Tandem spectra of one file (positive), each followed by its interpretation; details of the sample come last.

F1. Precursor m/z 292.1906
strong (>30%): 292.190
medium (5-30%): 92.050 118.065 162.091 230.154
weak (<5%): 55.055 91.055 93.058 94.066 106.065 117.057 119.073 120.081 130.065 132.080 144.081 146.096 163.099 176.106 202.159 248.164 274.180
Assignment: Likely formula C17H25NO3 ([M+H]+, ion C17H26NO3+). Confidence 0.75. CE 27.5.
Fragment ions: 292.190 = C17H26NO3+ (precursor) | 274.180 = C17H24NO2+ (loss of H2O) | 248.164 = C15H22NO2+ (loss of C2H4O) | 230.154 = C15H20NO+ (loss of C2H6O2) | 202.159 = C14H20N+ (loss of C3H6O3) | 163.099 = C10H13NO+• | 162.091 = C10H12NO+ | 146.096 = C10H12N+ | 132.080 = C9H10N+ | 130.065 = C9H8N+ | 120.081 = C8H10N+ | 119.073 = C8H9N+• | 118.065 = C8H8N+ | 106.065 = C7H8N+ | 94.066 = C6H8N+ | 92.050 = C6H6N+ | 91.055 = C7H7+

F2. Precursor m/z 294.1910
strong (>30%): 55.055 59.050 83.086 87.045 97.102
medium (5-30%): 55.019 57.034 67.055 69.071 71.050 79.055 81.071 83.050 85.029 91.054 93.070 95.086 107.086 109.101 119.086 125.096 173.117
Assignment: Likely formula C13H24O6 ([M+NH4]+, ion C13H28NO6+). Confidence 0.98. CE 27.5.
Fragment ions: 173.117 = C9H17O3+ | 125.096 = C8H13O+ | 119.086 = C9H11+ | 109.101 = C8H13+ | 107.086 = C8H11+ | 97.102 = C7H13+ | 95.086 = C7H11+ | 93.070 = C7H9+ | 91.054 = C7H7+ | 87.045 = C4H7O2+ | 85.029 = C4H5O2+ | 83.086 = C6H11+ | 83.050 = C5H7O+ | 81.071 = C6H9+ | 79.055 = C6H7+ | 71.050 = C4H7O+ | 69.071 = C5H9+ | 67.055 = C5H7+ | 59.050 = C3H7O+ | 57.034 = C3H5O+ | 55.055 = C4H7+ | 55.019 = C3H3O+

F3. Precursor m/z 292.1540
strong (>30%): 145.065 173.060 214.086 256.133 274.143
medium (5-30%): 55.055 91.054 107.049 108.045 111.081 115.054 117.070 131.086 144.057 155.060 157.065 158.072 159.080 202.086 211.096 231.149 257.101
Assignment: Likely formula C16H21NO4 ([M+H]+, ion C16H22NO4+). Confidence 0.91. CE 27.5.
Fragment ions: 274.143 = C16H20NO3+ (loss of H2O) | 256.133 = C16H18NO2+ (loss of 2 H2O) | 214.086 = C13H12NO2+ (loss of C3H10O2) | 211.096 = C11H15O4+ (loss of C5H7N) | 202.086 = C12H12NO2+ (loss of C4H10O2) | 173.060 = C11H9O2+ | 159.080 = C11H11O+ | 157.065 = C11H9O+ | 145.065 = C10H9O+ | 131.086 = C10H11+ | 117.070 = C9H9+ | 115.054 = C9H7+ | 111.081 = C7H11O+ | 108.045 = C6H6NO+ | 107.049 = C7H7O+ | 91.054 = C7H7+ | 55.055 = C4H7+

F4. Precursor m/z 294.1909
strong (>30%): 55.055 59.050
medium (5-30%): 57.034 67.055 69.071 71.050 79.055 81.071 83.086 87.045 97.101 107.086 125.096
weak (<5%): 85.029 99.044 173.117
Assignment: Likely formula C13H24O6 ([M+NH4]+, ion C13H28NO6+). Confidence 0.97. CE 27.5.
Fragment ions: 173.117 = C9H17O3+ | 125.096 = C8H13O+ | 107.086 = C8H11+ | 99.044 = C5H7O2+ | 97.101 = C7H13+ | 87.045 = C4H7O2+ | 85.029 = C4H5O2+ | 83.086 = C6H11+ | 81.071 = C6H9+ | 79.055 = C6H7+ | 71.050 = C4H7O+ | 69.071 = C5H9+ | 67.055 = C5H7+ | 59.050 = C3H7O+ | 57.034 = C3H5O+ | 55.055 = C4H7+

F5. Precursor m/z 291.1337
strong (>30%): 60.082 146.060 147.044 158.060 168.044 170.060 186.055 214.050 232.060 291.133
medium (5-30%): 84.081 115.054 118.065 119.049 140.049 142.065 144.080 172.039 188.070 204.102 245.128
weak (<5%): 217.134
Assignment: Composition C15H19N2O4+; not identified further. Confidence 1.00. CE 27.5.
Fragment ions: 291.133 = C15H19N2O4+ (precursor) | 245.128 = C14H17N2O2+ (loss of CH2O2) | 232.060 = C12H10NO4+ (loss of C3H9N) | 217.134 = C13H17N2O+ (loss of C2H2O3) | 214.050 = C12H8NO3+ (loss of C3H11NO) | 204.102 = C12H14NO2+ (loss of C3H5NO2) | 188.070 = C11H10NO2+ | 186.055 = C11H8NO2+ | 172.039 = C10H6NO2+ | 170.060 = C11H8NO+ | 158.060 = C10H8NO+ | 147.044 = C9H7O2+ | 146.060 = C9H8NO+ | 144.080 = C10H10N+ | 142.065 = C10H8N+ | 140.049 = C10H6N+ | 119.049 = C8H7O+ | 118.065 = C8H8N+ | 115.054 = C9H7+ | 84.081 = C5H10N+ | 60.082 = C3H10N+

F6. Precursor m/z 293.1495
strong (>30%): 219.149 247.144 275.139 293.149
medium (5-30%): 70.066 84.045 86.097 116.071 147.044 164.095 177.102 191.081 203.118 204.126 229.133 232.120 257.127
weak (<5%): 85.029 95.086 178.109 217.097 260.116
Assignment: Likely formula C15H20N2O4 ([M+H]+, ion C15H21N2O4+). Confidence 0.73. CE 27.5.
Fragment ions: 293.149 = C15H21N2O4+ (precursor) | 275.139 = C15H19N2O3+ (loss of H2O) | 247.144 = C14H19N2O2+ (loss of CH2O2) | 232.120 = C13H16N2O2+• | 229.133 = C14H17N2O+ (loss of CH2O2 + H2O) | 219.149 = C13H19N2O+ (loss of C2H2O3) | 217.097 = C12H13N2O2+ (loss of C3H8O2) | 203.118 = C12H15N2O+ (loss of C3H6O3) | 191.081 = C10H11N2O2+ | 177.102 = C10H13N2O+ | 147.044 = C9H7O2+ | 116.071 = C5H10NO2+ | 95.086 = C7H11+ | 86.097 = C5H12N+ | 85.029 = C4H5O2+ | 84.045 = C4H6NO+ | 70.066 = C4H8N+

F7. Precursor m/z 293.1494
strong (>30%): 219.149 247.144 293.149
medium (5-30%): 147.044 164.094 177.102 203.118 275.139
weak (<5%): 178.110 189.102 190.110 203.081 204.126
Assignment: Likely formula C15H20N2O4 ([M+H]+, ion C15H21N2O4+). Confidence 0.74. CE 27.5.
Fragment ions: 293.149 = C15H21N2O4+ (precursor) | 275.139 = C15H19N2O3+ (loss of H2O) | 247.144 = C14H19N2O2+ (loss of CH2O2) | 219.149 = C13H19N2O+ (loss of C2H2O3) | 203.118 = C12H15N2O+ (loss of C3H6O3) | 189.102 = C11H13N2O+ | 177.102 = C10H13N2O+ | 147.044 = C9H7O2+

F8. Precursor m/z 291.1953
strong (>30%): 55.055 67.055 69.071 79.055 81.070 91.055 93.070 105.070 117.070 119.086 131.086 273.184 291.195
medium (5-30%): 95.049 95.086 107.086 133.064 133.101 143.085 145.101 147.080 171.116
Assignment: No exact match. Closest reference: FA 18:2;O3 ([M+H-2H2O]+ 293.2111), shifted by -2.0157 (-H2). (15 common, 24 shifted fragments) Ion formula C18H27O3+. The scaffold is a hypothesis. CE 27.5.
Fragment ions: 291.195 = C18H27O3+ (precursor) | 273.184 = C18H25O2+ (loss of H2O) | 171.116 = C13H15+ | 147.080 = C10H11O+ | 145.101 = C11H13+ | 143.085 = C11H11+ | 133.101 = C10H13+ | 133.064 = C9H9O+ | 131.086 = C10H11+ | 119.086 = C9H11+ | 117.070 = C9H9+ | 107.086 = C8H11+ | 105.070 = C8H9+ | 95.086 = C7H11+ | 95.049 = C6H7O+ | 93.070 = C7H9+ | 91.055 = C7H7+ | 81.070 = C6H9+ | 79.055 = C6H7+ | 69.071 = C5H9+ | 67.055 = C5H7+ | 55.055 = C4H7+

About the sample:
Study organism: Cycas revoluta
Acquired on: Q Exactive
Data set: Reference metabolome of Cycas revoluta, several tissues, redundant spectra removed
